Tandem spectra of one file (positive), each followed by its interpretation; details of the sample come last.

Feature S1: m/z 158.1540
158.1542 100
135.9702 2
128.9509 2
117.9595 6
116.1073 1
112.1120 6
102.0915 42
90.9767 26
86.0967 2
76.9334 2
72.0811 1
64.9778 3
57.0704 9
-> C9H20NO+; most likely C9H19NO as [M+H]+. No structure assigned. Confidence 0.90. tR 488 s.
Annotated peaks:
- 158.1542 precursor
- 112.1120 C7H14N+ (loss of C2H6O)
- 102.0915 C5H12NO+ (loss of C4H8)
- 86.0967 C5H12N+ (loss of C4H8O)
- 57.0704 C4H9+ (loss of C5H11NO)

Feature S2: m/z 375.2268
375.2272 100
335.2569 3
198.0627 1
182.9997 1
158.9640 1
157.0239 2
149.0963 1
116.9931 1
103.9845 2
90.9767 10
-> Unassigned. tR 490 s.

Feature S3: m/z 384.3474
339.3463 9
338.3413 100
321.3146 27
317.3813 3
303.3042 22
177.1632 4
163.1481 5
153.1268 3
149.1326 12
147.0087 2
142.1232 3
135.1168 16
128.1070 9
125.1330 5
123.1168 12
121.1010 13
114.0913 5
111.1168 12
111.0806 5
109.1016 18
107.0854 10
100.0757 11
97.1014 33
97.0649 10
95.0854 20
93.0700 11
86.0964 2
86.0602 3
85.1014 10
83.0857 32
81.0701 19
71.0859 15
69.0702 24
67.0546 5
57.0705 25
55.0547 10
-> C23H46NO3+; most likely C23H45NO3 as [M+H]+. No structure assigned. Confidence 0.95. tR 499 s.
Candidates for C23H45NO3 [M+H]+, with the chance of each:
- 23-amino-23-oxotricosanoic acid, NC(=O)CCCCCCCCCCCCCCCCCCCCCC(=O)O (0.14)
- something else (0.86)
Annotated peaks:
- 338.3413 C22H44NO+ (loss of CH2O2)
- 321.3146 C22H41O+ (loss of CH5NO2)
- 303.3042 C22H39+ (loss of CH7NO3)
- 163.1481 C12H19+
- 149.1326 C11H17+
- 135.1168 C10H15+
- 128.1070 C7H14NO+
- 125.1330 C9H17+
- 123.1168 C9H15+
- 121.1010 C9H13+
- 114.0913 C6H12NO+
- 111.1168 C8H15+
- 111.0806 C7H11O+
- 109.1016 C8H13+
- 107.0854 C8H11+
- 100.0757 C5H10NO+
- 97.1014 C7H13+
- 97.0649 C6H9O+
- 95.0854 C7H11+
- 93.0700 C7H9+
- 85.1014 C6H13+
- 83.0857 C6H11+
- 81.0701 C6H9+
- 71.0859 C5H11+
- 69.0702 C5H9+
- 67.0546 C5H7+
- 57.0705 C4H9+
- 55.0547 C4H7+

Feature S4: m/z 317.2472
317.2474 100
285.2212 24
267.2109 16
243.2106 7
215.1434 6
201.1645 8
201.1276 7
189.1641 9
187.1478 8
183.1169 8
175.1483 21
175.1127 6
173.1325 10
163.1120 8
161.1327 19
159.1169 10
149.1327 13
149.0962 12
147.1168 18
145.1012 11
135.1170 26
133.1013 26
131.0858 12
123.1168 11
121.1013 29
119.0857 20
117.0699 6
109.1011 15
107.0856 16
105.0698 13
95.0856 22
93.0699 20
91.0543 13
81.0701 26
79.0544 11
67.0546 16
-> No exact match. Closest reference: FA 20:5 ethyl ester ([M+H]+ 331.2632), shifted by -14.0157 (-CH2). So [M+H]+ of C21H32O2. Suggests one CH2 fewer (demethylated form or lower homolog). tR 501 s.
Annotated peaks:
- 317.2474 precursor
- 285.2212 C20H29O+ (loss of CH4O)
- 267.2109 C20H27+ (loss of CH6O2)
- 243.2106 C18H27+ (loss of C3H6O2)
- 215.1434 C15H19O+ (loss of C6H14O)
- 201.1645 C15H21+ (loss of C6H12O2)
- 201.1276 C14H17O+ (loss of C7H16O)
- 189.1641 C14H21+ (loss of C7H12O2)
- 187.1478 C14H19+ (loss of C7H14O2)
- 175.1483 C13H19+ (loss of C8H14O2)
- 175.1127 C12H15O+ (loss of C9H18O)
- 173.1325 C13H17+ (loss of C8H16O2)
- 163.1120 C11H15O+ (loss of C10H18O)
- 161.1327 C12H17+ (loss of C9H16O2)
- 159.1169 C12H15+ (loss of C9H18O2)
- 149.1327 C11H17+ (loss of C10H16O2)
- 149.0962 C10H13O+ (loss of C11H20O)
- 147.1168 C11H15+ (loss of C10H18O2)
- 145.1012 C11H13+ (loss of C10H20O2)
- 135.1170 C10H15+ (loss of C11H18O2)
- 133.1013 C10H13+ (loss of C11H20O2)
- 131.0858 C10H11+ (loss of C11H22O2)
- 123.1168 C9H15+ (loss of C12H18O2)
- 121.1013 C9H13+ (loss of C12H20O2)
- 119.0857 C9H11+ (loss of C12H22O2)
- 117.0699 C9H9+
- 109.1011 C8H13+
- 107.0856 C8H11+
- 105.0698 C8H9+
- 95.0856 C7H11+
- 93.0699 C7H9+
- 91.0543 C7H7+
- 81.0701 C6H9+
- 79.0544 C6H7+
- 67.0546 C5H7+

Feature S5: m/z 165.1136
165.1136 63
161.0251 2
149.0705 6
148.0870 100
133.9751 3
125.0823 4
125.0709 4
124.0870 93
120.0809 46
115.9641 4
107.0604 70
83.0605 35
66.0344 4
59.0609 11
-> The ion is C8H13N4+. Confidence 1.00. tR 507 s.
Annotated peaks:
- 165.1136 precursor
- 148.0870 C8H10N3+ (loss of NH3)
- 124.0870 C6H10N3+ (loss of C2H3N)
- 107.0604 C6H7N2+ (loss of C2H6N2)
- 83.0605 C4H7N2+ (loss of C4H6N2)
- 59.0609 C2H7N2+ (loss of C6H6N2)

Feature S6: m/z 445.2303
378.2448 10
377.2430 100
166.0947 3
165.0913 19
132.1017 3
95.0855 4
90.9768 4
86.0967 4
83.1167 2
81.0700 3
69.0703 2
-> No confident match or formula. tR 509 s.

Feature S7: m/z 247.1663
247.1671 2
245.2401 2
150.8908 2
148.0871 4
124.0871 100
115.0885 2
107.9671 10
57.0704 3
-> The ion is C12H19N6+. Confidence 0.92. tR 509 s.
Annotated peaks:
- 247.1671 precursor
- 124.0871 C6H10N3+ (loss of C6H9N3)

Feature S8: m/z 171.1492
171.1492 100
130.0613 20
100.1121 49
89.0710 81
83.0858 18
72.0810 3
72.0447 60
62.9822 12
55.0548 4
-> C9H19N2O+; most likely C9H18N2O as [M+H]+. No structure assigned. Confidence 0.95. tR 518 s.
Annotated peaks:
- 171.1492 precursor
- 100.1121 C6H14N+ (loss of C3H5NO)
- 89.0710 C3H9N2O+ (loss of C6H10)
- 83.0858 C6H11+ (loss of C3H8N2O)
- 72.0447 C3H6NO+ (loss of C6H13N)
- 55.0548 C4H7+ (loss of C5H12N2O)

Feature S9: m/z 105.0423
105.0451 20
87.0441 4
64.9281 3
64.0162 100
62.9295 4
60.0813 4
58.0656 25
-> Not annotated. tR 530 s.

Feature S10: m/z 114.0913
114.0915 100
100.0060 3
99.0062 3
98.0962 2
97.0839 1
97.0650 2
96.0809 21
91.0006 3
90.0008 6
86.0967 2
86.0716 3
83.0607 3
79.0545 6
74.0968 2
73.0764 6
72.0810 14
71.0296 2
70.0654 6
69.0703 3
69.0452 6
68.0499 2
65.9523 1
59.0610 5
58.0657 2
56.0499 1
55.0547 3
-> The ion is C6H12NO+. Confidence 0.99. tR 532 s.
Annotated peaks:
- 114.0915 precursor
- 97.0650 C6H9O+ (loss of NH3)
- 96.0809 C6H10N+ (loss of H2O)
- 86.0967 C5H12N+ (loss of CO)
- 79.0545 C6H7+ (loss of H2O + NH3)
- 72.0810 C4H10N+ (loss of C2H2O)
- 70.0654 C4H8N+ (loss of C2H4O)
- 69.0703 C5H9+ (loss of CH3NO)
- 68.0499 C4H6N+ (loss of C2H6O)
- 58.0657 C3H8N+ (loss of C3H4O)
- 56.0499 C3H6N+ (loss of C3H6O)
- 55.0547 C4H7+ (loss of C2H5NO)

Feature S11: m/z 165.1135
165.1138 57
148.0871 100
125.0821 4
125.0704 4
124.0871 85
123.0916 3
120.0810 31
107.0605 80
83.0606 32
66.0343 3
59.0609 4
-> The ion is C8H13N4+. Confidence 1.00. tR 537 s.
Annotated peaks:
- 165.1138 precursor
- 148.0871 C8H10N3+ (loss of NH3)
- 125.0821 C5H9N4+ (loss of C3H4)
- 124.0871 C6H10N3+ (loss of C2H3N)
- 107.0605 C6H7N2+ (loss of C2H6N2)
- 83.0606 C4H7N2+ (loss of C4H6N2)
- 59.0609 C2H7N2+ (loss of C6H6N2)

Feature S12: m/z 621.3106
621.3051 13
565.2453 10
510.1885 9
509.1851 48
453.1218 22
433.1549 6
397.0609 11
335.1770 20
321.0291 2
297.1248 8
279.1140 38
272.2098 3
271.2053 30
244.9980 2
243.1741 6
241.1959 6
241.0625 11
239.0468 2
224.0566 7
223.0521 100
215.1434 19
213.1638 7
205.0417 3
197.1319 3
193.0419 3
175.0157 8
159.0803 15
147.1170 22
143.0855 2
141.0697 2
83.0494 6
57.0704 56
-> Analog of Bis (2,4-di-tert-butylphenyl) pentaerythritol diphosphite (CC(C)(C)c1ccc(OP2OCC3(CO2)COP(Oc2ccc(C(C)(C)C)cc2C(C)(C)C)OC3)c(C(C)(C)C)c1); mass difference +15.9949, +O. That gives C33H50O7P2 ([M+H]+). Treat the relationship as a lead only. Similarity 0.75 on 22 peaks. tR 542 s.
Annotated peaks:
- 621.3051 precursor
- 509.1851 C25H35O7P2+ (loss of C8H16)
- 453.1218 C21H27O7P2+ (loss of C12H24)
- 335.1770 C19H28O3P+
- 297.1248 C15H22O4P+
- 279.1140 C15H20O3P+
- 271.2053 C19H27O+
- 243.1741 C17H23O+
- 241.0625 C11H14O4P+
- 239.0468 C11H12O4P+
- 223.0521 C11H12O3P+
- 215.1434 C15H19O+
- 213.1638 C16H21+
- 197.1319 C15H17+
- 175.0157 C6H8O4P+
- 159.0803 C11H11O+
- 147.1170 C11H15+
- 143.0855 C11H11+
- 141.0697 C11H9+
- 83.0494 C5H7O+
- 57.0704 C4H9+

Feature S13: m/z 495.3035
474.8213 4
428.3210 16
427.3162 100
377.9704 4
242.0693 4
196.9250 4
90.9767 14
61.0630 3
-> Unknown. tR 556 s.

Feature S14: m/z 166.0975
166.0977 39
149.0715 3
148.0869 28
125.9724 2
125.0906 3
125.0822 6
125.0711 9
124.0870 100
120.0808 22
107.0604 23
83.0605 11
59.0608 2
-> C8H12N3O+; most likely C8H11N3O as [M+H]+. No structure assigned. Confidence 0.95. tR 560 s.
Candidates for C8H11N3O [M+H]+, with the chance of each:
- N-(2,4-diaminophenyl)acetamide, CC(=O)Nc1ccc(N)cc1N (0.11)
- something else (0.89)
Annotated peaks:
- 166.0977 precursor
- 148.0869 C8H10N3+ (loss of H2O)
- 125.0711 C6H9N2O+ (loss of C2H3N)
- 124.0870 C6H10N3+ (loss of C2H2O)
- 107.0604 C6H7N2+ (loss of C2H5NO)
- 83.0605 C4H7N2+ (loss of C4H5NO)

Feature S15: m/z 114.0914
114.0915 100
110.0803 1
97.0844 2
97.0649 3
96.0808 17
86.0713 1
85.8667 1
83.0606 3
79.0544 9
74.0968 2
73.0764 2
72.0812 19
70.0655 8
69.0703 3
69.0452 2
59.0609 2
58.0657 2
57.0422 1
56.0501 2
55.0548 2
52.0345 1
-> The ion is C6H12NO+. Confidence 1.00. tR 562 s.
Annotated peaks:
- 114.0915 precursor
- 97.0649 C6H9O+ (loss of NH3)
- 96.0808 C6H10N+ (loss of H2O)
- 79.0544 C6H7+ (loss of H2O + NH3)
- 72.0812 C4H10N+ (loss of C2H2O)
- 70.0655 C4H8N+ (loss of C2H4O)
- 69.0703 C5H9+ (loss of CH3NO)
- 58.0657 C3H8N+ (loss of C3H4O)
- 56.0501 C3H6N+ (loss of C3H6O)
- 55.0548 C4H7+ (loss of C2H5NO)
